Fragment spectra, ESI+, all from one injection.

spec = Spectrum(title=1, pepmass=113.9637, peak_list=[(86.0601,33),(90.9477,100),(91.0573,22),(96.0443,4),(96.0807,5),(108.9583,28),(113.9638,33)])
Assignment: No confident match or formula. RT 1.4 min.

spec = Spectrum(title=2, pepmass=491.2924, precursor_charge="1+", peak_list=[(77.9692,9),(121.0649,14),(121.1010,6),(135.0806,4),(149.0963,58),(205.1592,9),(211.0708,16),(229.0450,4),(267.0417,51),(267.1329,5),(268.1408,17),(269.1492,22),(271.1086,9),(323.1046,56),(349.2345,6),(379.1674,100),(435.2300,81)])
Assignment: Assigned ions: 435.2300 C24H36O5P+, 379.1674 C20H28O5P+, 149.0963 C10H13O+. C28H44O5P+; most likely C28H43O5P as [M+H]+. No structure assigned. RT 6.7 min.

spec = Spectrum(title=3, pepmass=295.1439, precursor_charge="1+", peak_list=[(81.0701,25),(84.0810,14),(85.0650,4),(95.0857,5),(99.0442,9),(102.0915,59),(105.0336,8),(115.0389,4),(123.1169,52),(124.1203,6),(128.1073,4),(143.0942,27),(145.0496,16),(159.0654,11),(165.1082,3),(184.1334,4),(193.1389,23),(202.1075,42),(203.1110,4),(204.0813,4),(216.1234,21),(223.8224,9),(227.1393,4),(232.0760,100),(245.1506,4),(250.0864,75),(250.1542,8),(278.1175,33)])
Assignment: The ion is C18H19N2O2+. RT 2.8 min.

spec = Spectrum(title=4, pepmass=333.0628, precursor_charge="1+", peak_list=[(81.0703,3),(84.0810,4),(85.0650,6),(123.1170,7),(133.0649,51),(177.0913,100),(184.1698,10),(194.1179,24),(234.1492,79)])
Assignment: Sulfadimethoxine, COc1cc(NS(=O)(=O)c2ccc(N)cc2)nc(OC)n1 or a close isomer (C12H14N4O4S, [M+Na]+). Class: Benzene and substituted derivatives. Another ion of the same compound would help confirm this. RT 2.9 min.

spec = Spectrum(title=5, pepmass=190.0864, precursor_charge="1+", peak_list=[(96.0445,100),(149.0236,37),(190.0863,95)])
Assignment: The ion is C11H12NO2+. RT 2.7 min.
Structure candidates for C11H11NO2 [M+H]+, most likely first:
4-[(5-methyl-1,3-oxazol-2-yl)methyl]phenol, Cc1cnc(Cc2ccc(O)cc2)o1: 13%
something else: 87%

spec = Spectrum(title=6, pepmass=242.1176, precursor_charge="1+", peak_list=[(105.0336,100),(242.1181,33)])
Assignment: The ion is C15H16NO2+. RT 3.8 min.

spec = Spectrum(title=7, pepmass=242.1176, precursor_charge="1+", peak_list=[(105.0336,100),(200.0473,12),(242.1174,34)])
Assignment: The ion is C15H16NO2+. RT 3.1 min.

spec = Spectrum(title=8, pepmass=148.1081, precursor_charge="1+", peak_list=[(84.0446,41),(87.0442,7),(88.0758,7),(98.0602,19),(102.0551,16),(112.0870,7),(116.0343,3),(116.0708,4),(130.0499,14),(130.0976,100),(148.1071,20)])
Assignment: The ion is C5H14N3O2+. RT 0.4 min.

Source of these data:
Sample origin: Homo sapiens
Mass spectrometer: Q Exactive
Run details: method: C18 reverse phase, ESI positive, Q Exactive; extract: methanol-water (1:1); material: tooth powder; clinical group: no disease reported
Title: phase2 1000 teeth
Keywords: Teeth, Stains
Repository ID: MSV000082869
